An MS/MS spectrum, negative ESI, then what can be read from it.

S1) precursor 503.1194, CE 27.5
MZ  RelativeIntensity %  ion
59.0138  22  C2H3O2-
65.0032  4
71.0138  7  C3H3O2-
85.0295  6  C4H5O2-
89.0243  4
101.0241  3
113.0245  5  C5H5O3-
125.0245  3
136.9880  15
200.0477  3
211.0394  4
227.0351  6  C13H7O4-
240.0424  6
255.0297  59
256.0343  5
283.0246  100
284.0322  62  C15H8O6-•
285.0375  5
298.0481  16  C16H10O6-•
299.0558  96  C16H11O6-
300.0593  5
308.0335  3
323.0550  3
341.0670  4  C18H13O7-
341.1387  6
443.0978  23  C22H19O10- (loss of C2H4O2)
488.0965  7
503.1186  37  C24H23O12- (precursor)
Ion formula C24H23O12-; adduct and structure open. Class: Flavonoids. Confidence 1.00.
